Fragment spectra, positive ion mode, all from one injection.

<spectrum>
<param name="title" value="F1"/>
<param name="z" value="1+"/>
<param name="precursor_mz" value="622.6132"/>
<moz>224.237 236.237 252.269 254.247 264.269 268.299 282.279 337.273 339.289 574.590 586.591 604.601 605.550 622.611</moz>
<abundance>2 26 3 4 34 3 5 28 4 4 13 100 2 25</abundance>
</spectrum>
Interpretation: ceramide; Cer 40:1;O2; C40H79NO3; [M+H]+. Sum composition; the individual chains are not resolved. tR 505 s.
Annotated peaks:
- 236.237: C16H30N+
- 254.247: C16H32NO+
- 264.269: C18H34N+
- 282.279: C18H36NO+
- 337.273: C21H37O3+
- 339.289: C21H39O3+
- 586.591: C40H76NO+ loss of 2 H2O
- 604.601: C40H78NO2+ loss of H2O
- 622.611: precursor

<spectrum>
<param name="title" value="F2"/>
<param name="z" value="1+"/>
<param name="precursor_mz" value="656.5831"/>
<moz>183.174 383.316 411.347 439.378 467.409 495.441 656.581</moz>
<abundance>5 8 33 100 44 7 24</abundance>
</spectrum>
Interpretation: Level 3: TG 36:0 | C39H74O6 | [M+NH4]+. tR 516 s.
Annotated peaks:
- 183.174: C12H23O+
- 383.316: C23H43O4+
- 411.347: C25H47O4+
- 439.378: C27H51O4+
- 467.409: C29H55O4+
- 495.441: C31H59O4+
- 656.581: precursor

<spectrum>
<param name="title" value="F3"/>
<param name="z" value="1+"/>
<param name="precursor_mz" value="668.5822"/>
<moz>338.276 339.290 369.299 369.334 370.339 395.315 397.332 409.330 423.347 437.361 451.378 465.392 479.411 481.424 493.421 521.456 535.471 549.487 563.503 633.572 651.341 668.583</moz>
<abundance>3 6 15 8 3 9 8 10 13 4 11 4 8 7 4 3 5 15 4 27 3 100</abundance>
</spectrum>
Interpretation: Ion formula C40H78NO6+; adduct and structure open. Likely class: Glycerolipids. Confidence 0.92. tR 510 s.
Annotated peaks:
- 339.290: C21H39O3+
- 369.299: C22H41O4+
- 395.315: C24H43O4+
- 397.332: C24H45O4+
- 409.330: C25H45O4+
- 423.347: C26H47O4+
- 437.361: C27H49O4+
- 451.378: C28H51O4+
- 465.392: C29H53O4+
- 479.411: C30H55O4+
- 481.424: C30H57O4+
- 521.456: C33H61O4+
- 535.471: C34H63O4+
- 549.487: C35H65O4+
- 563.503: C36H67O4+
- 633.572: C40H75NO4+•
- 668.583: precursor

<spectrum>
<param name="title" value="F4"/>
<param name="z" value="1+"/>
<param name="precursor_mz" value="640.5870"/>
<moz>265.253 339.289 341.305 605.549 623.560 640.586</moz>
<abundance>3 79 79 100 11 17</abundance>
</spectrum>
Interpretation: DG 18:0_18:1, C39H74O5, [M+NH4]+; diacylglycerol by its class-specific fragments. tR 502 s.
Annotated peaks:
- 339.289: C21H39O3+
- 341.305: C21H41O3+
- 605.549: C39H73O4+ loss of H2O + NH3
- 623.560: C39H75O5+ loss of NH3
- 640.586: precursor

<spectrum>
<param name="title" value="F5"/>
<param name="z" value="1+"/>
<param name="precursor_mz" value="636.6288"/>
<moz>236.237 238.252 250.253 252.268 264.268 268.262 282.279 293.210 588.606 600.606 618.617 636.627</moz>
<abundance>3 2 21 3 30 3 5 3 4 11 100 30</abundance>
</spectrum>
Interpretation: [M+H]+ of Cer 41:1;O2, C41H81NO3 (rule-based lipid annotation). tR 520 s.
Annotated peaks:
- 250.253: C17H32N+
- 264.268: C18H34N+
- 282.279: C18H36NO+
- 588.606: C40H78NO+ loss of CH4O2
- 600.606: C41H78NO+ loss of 2 H2O
- 618.617: C41H80NO2+ loss of H2O
- 636.627: precursor

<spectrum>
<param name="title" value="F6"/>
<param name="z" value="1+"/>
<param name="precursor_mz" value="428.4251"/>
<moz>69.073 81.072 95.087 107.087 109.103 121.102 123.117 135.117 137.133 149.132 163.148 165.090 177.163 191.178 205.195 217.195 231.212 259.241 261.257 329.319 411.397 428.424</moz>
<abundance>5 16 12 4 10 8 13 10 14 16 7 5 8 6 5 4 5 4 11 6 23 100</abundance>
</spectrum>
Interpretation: Ion formula C30H54N+; adduct and structure open. Confidence 0.99. tR 505 s.
Annotated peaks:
- 107.087: C8H11+
- 121.102: C9H13+
- 123.117: C9H15+
- 135.117: C10H15+
- 137.133: C10H17+
- 149.132: C11H17+
- 163.148: C12H19+
- 177.163: C13H21+
- 205.195: C15H25+
- 217.195: C16H25+
- 231.212: C17H27+
- 259.241: C19H31+
- 261.257: C19H33+
- 329.319: C24H41+ loss of C6H13N
- 411.397: C30H51+ loss of NH3
- 428.424: precursor

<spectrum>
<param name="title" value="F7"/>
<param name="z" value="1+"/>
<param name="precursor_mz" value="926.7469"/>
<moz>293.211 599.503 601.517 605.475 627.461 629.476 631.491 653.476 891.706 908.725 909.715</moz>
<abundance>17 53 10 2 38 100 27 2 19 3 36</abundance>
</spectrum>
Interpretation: Ion C57H100NO8+; neutral C57H96O8, RDBE 10; structure open. tR 506 s.
Annotated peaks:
- 293.211: C18H29O3+
- 599.503: C39H67O4+
- 601.517: C39H69O4+
- 627.461: C39H63O6+
- 629.476: C39H65O6+
- 631.491: C39H67O6+
- 891.706: C57H95O7+ loss of H2O + NH3
- 909.715: C57H97O8+ loss of NH3

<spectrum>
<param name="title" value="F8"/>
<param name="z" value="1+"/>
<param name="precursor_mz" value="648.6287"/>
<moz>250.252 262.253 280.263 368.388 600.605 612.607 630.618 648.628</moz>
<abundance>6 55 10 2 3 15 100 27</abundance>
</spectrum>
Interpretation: Ion C42H82NO3+, likely [M+H]+ of C42H81NO3; structure open. Likely class: Sphingolipids. Confidence 0.99. tR 512 s.
Annotated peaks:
- 250.252: C17H32N+
- 262.253: C18H32N+
- 280.263: C18H34NO+
- 612.607: C42H78NO+ loss of 2 H2O
- 630.618: C42H80NO2+ loss of H2O
- 648.628: precursor

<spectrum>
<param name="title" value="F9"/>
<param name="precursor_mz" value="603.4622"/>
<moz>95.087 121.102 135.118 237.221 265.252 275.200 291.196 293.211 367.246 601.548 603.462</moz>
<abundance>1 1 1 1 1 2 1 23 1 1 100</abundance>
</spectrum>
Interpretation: No confident match or formula. tR 512 s.

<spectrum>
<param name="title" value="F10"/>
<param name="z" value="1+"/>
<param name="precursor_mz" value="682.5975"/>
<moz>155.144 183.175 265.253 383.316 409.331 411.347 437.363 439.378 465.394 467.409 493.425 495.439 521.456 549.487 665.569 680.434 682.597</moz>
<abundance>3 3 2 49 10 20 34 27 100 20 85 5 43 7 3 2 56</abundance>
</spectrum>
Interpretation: Lipid: TG 38:1 (C41H76O6, [M+NH4]+). tR 520 s.
Annotated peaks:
- 383.316: C23H43O4+
- 409.331: C25H45O4+
- 411.347: C25H47O4+
- 437.363: C27H49O4+
- 439.378: C27H51O4+
- 465.394: C29H53O4+
- 467.409: C29H55O4+
- 493.425: C31H57O4+
- 495.439: C31H59O4+
- 521.456: C33H61O4+
- 549.487: C35H65O4+
- 682.597: precursor

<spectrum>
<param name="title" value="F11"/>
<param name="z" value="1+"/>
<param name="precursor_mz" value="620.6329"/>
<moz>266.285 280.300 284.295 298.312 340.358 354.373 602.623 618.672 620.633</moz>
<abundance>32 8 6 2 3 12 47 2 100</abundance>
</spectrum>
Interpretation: Ion formula C41H82NO2+; adduct and structure open. Confidence 1.00. tR 520 s.
Annotated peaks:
- 266.285: C18H36N+
- 280.300: C19H38N+
- 284.295: C18H38NO+
- 340.358: C22H46NO+
- 354.373: C23H48NO+
- 602.623: C41H80NO+ loss of H2O
- 620.633: precursor

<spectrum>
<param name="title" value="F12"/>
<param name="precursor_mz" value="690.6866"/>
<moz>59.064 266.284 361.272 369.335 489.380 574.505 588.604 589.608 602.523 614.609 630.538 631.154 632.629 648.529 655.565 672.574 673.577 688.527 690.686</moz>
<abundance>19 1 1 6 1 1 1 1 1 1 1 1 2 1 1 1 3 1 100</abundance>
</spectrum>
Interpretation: No confident match or formula. tR 510 s.

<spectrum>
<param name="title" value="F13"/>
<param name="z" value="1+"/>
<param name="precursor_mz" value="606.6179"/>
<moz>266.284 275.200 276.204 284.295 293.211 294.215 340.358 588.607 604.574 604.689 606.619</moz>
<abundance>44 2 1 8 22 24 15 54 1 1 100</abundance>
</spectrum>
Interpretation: Ion formula C40H80NO2+; adduct and structure open. Likely class: Sphingolipids. Confidence 1.00. tR 517 s.
Possible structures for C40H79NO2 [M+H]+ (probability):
- N-[(E,2S,3R)-3-hydroxyoctadec-4-en-2-yl]docosanamide, CCCCCCCCCCCCCC=CC(O)C(C)NC(=O)CCCCCCCCCCCCCCCCCCCCC: 30%
- CCCCCCCCCCCCCC=CC(O)CCNC(=O)CCCCCCCCCCCCCCCCCCCCC (in silico): 3%
- CCCCCCCCCCCCCC=CCC(CO)NC(=O)CCCCCCCCCCCCCCCCCCCCC (in silico): 3%
- other: 64%
Annotated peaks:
- 266.284: C18H36N+
- 284.295: C18H38NO+
- 340.358: C22H46NO+
- 588.607: C40H78NO+ loss of H2O
- 606.619: precursor

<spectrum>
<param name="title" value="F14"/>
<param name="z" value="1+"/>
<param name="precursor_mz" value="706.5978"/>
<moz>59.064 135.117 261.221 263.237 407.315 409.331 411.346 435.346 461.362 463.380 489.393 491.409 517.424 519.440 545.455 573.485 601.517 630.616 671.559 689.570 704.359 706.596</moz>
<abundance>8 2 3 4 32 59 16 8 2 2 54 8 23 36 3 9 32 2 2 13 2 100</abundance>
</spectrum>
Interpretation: Lipid: TG 40:3 (C43H76O6, [M+NH4]+). Sum composition; the individual chains are not resolved. tR 508 s.
Annotated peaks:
- 261.221: C18H29O+
- 263.237: C18H31O+
- 407.315: C25H43O4+
- 409.331: C25H45O4+
- 411.346: C25H47O4+
- 435.346: C27H47O4+
- 461.362: C29H49O4+
- 489.393: C31H53O4+
- 491.409: C31H55O4+
- 517.424: C33H57O4+
- 519.440: C33H59O4+
- 545.455: C35H61O4+
- 573.485: C37H65O4+
- 601.517: C39H69O4+
- 689.570: C43H77O6+ loss of NH3
- 706.596: precursor

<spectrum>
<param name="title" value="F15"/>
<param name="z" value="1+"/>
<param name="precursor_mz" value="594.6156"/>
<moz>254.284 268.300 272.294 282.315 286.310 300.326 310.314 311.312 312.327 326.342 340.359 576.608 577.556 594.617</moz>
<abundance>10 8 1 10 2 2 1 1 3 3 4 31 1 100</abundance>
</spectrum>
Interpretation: Ion formula probably C39H80NO2+. Confidence 0.75. tR 515 s.
Possible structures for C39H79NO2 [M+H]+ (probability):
- CCCCCCCCCCCCCCCCCCCCCC(=O)NC(C)C(O)CCCCCCCCCCCCCC (in silico): 7%
- CCCCCCCCCCCCCCCCCCCCCC(=O)NCC(O)CCCCCCCCCCCCCCC (in silico): 6%
- CCCCCCCCCCCCCCCCCCCC(=O)NC(CC)C(O)CCCCCCCCCCCCCCC (in silico): 3%
- other: 84%
Annotated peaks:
- 254.284: C17H36N+
- 268.300: C18H38N+
- 272.294: C17H38NO+
- 282.315: C19H40N+
- 286.310: C18H40NO+
- 300.326: C19H42NO+
- 312.327: C20H42NO+
- 326.342: C21H44NO+
- 340.359: C22H46NO+
- 576.608: C39H78NO+ loss of H2O
- 594.617: precursor

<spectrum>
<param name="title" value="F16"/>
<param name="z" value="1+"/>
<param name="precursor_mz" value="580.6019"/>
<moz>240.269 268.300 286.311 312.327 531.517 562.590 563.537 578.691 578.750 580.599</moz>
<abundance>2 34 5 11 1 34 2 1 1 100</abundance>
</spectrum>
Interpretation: Ion C38H78NO2+, likely [M+H]+ of C38H77NO2; structure open. Confidence 0.98. tR 502 s.
Possible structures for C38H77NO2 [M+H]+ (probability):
- N-[(2S,3R)-3-hydroxyoctadecan-2-yl]icosanamide, CCCCCCCCCCCCCCCCCCCC(=O)NC(C)C(O)CCCCCCCCCCCCCCC: 29%
- N-(1-hydroxyoctadecan-2-yl)icosanamide, CCCCCCCCCCCCCCCCCCCC(=O)NC(CO)CCCCCCCCCCCCCCCC: 10%
- other: 61%
Annotated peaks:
- 240.269: C16H34N+
- 268.300: C18H38N+
- 286.311: C18H40NO+
- 312.327: C20H42NO+
- 562.590: C38H76NO+ loss of H2O
- 580.599: precursor

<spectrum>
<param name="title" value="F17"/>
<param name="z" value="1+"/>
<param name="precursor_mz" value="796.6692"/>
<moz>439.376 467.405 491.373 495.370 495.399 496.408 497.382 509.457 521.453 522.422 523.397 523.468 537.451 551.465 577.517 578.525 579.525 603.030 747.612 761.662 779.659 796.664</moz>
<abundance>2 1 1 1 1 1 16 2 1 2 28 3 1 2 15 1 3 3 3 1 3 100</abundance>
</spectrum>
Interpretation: Ion C47H90NO8+, likely [M+NH4]+ of C47H86O8; structure open. Confidence 0.93. tR 516 s.
Possible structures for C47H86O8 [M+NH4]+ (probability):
- CCCCCCCCC=CCCCCCCCC(=O)OCC(COC(=O)CCCCCCCCCCCCCCC)OC(=O)CCCCCCCC(=O)OC (in silico): 10%
- CCCCCCCCC=CCCCCCCCC(=O)OC(COC(=O)CCCCCCCCCCCCCCC)COC(=O)CCCCCCCC(=O)OC (in silico): 8%
- other: 82%
Annotated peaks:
- 439.376: C27H51O4+
- 497.382: C29H53O6+
- 509.457: C32H61O4+
- 523.397: C31H55O6+
- 537.451: C33H61O5+
- 551.465: C34H63O5+
- 577.517: C37H69O4+
- 747.612: C46H83O7+ loss of CH7NO
- 796.664: precursor

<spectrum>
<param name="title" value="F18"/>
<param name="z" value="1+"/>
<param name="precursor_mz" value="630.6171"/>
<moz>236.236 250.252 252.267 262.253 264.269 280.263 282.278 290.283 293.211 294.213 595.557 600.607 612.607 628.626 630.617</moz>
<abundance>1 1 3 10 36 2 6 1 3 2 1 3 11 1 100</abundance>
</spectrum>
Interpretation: Ion formula C42H80NO2+; adduct and structure open. Confidence 1.00. tR 505 s.
Annotated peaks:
- 252.267: C17H34N+
- 262.253: C18H32N+
- 264.269: C18H34N+
- 280.263: C18H34NO+
- 282.278: C18H36NO+
- 600.607: C41H78NO+ loss of CH2O
- 612.607: C42H78NO+ loss of H2O
- 630.617: precursor

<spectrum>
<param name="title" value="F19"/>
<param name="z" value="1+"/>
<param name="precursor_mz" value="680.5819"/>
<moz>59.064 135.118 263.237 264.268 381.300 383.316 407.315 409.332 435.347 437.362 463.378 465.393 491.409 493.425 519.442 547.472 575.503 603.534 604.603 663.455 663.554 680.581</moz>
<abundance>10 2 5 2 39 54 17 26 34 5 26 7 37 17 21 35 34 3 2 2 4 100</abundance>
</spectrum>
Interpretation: Level 3: TG 38:2 | C41H74O6 | [M+NH4]+. Sum composition; the individual chains are not resolved. tR 503 s.
Annotated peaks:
- 263.237: C18H31O+
- 381.300: C23H41O4+
- 383.316: C23H43O4+
- 407.315: C25H43O4+
- 409.332: C25H45O4+
- 435.347: C27H47O4+
- 437.362: C27H49O4+
- 463.378: C29H51O4+
- 465.393: C29H53O4+
- 491.409: C31H55O4+
- 493.425: C31H57O4+
- 519.442: C33H59O4+
- 547.472: C35H63O4+
- 575.503: C37H67O4+
- 603.534: C39H71O4+ loss of C2H7NO2
- 663.554: C41H75O6+ loss of NH3
- 680.581: precursor

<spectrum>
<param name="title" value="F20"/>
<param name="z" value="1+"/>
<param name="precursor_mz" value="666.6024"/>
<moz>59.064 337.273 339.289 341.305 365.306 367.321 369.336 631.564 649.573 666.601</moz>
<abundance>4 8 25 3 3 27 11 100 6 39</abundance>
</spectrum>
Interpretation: Level 3: DG 38:2 | C41H76O5 | [M+NH4]+. tR 508 s.
Annotated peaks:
- 337.273: C21H37O3+
- 339.289: C21H39O3+
- 367.321: C23H43O3+
- 369.336: C23H45O3+
- 631.564: C41H75O4+ loss of H2O + NH3
- 649.573: C41H77O5+ loss of NH3
- 666.601: precursor

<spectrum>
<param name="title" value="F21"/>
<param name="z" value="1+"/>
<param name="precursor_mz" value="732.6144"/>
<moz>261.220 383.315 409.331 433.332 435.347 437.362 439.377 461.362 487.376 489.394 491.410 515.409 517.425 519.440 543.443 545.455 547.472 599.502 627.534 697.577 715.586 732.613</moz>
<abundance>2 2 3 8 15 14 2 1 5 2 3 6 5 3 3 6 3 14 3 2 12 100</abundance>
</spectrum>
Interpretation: Lipid: TG 42:4 (C45H78O6, [M+NH4]+). Only the total of carbons and double bonds is known. tR 518 s.
Annotated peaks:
- 261.220: C18H29O+
- 383.315: C23H43O4+
- 409.331: C25H45O4+
- 433.332: C27H45O4+
- 435.347: C27H47O4+
- 437.362: C27H49O4+
- 439.377: C27H51O4+
- 461.362: C29H49O4+
- 487.376: C31H51O4+
- 489.394: C31H53O4+
- 491.410: C31H55O4+
- 515.409: C33H55O4+
- 517.425: C33H57O4+
- 519.440: C33H59O4+
- 543.443: C35H59O4+
- 545.455: C35H61O4+
- 547.472: C35H63O4+
- 599.502: C39H67O4+
- 627.534: C41H71O4+
- 697.577: C45H77O5+ loss of H2O + NH3
- 715.586: C45H79O6+ loss of NH3
- 732.613: precursor

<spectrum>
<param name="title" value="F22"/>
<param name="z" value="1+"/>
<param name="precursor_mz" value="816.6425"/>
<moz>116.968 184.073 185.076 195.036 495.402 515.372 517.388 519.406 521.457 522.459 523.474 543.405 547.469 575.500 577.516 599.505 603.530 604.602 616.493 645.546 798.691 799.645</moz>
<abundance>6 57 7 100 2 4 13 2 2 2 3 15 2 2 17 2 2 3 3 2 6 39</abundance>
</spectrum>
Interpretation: phosphatidylcholine; PC 38:1; C46H90NO8P; [M+H]+. Only the total of carbons and double bonds is known. tR 506 s.
Annotated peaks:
- 184.073: C5H15NO4P+
- 515.372: C25H56O8P+
- 577.516: C37H69O4+

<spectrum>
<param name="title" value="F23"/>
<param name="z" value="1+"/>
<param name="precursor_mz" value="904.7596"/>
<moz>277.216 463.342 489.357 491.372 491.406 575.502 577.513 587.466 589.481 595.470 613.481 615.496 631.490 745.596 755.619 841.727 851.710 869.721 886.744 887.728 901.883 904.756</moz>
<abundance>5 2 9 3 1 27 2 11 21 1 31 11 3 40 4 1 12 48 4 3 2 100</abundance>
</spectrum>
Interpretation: Ion C55H102NO8+, likely [M+NH4]+ of C55H98O8; structure open. Confidence 0.97. tR 501 s.
Annotated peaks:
- 277.216: C18H29O2+
- 489.357: C30H49O5+
- 491.372: C30H51O5+
- 575.502: C37H67O4+
- 587.466: C37H63O5+
- 589.481: C37H65O5+
- 615.496: C39H67O5+
- 745.596: C46H81O7+
- 851.710: C55H95O6+ loss of 2 H2O + NH3
- 869.721: C55H97O7+ loss of H2O + NH3
- 904.756: precursor

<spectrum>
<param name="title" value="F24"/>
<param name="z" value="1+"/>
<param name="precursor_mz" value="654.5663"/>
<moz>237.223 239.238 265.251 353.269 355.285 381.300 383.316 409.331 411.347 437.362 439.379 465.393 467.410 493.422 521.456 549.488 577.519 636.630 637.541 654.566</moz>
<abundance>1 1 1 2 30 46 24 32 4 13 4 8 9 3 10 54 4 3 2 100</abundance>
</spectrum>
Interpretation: Lipid: TG 36:1 (C39H72O6, [M+NH4]+). Only the total of carbons and double bonds is known. tR 500 s.
Annotated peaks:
- 355.285: C21H39O4+
- 381.300: C23H41O4+
- 383.316: C23H43O4+
- 409.331: C25H45O4+
- 411.347: C25H47O4+
- 437.362: C27H49O4+
- 439.379: C27H51O4+
- 465.393: C29H53O4+
- 467.410: C29H55O4+
- 521.456: C33H61O4+
- 549.488: C35H65O4+
- 577.519: C37H69O4+ loss of C2H7NO2
- 654.566: precursor

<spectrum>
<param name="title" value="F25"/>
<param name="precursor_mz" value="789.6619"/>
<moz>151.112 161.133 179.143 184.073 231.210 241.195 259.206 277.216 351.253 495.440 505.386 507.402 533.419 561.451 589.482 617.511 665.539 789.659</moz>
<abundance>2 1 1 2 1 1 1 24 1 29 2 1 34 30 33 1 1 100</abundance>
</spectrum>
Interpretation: Unknown. tR 518 s.

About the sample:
Organism: Homo sapiens
Sample metadata: method: QTOF positive mode; material: white subcutaneous adipose tissue
Study: Metabolomics Workbench ST000662 - GNPS - Lipidomics of hormone-sensitive lipase variants
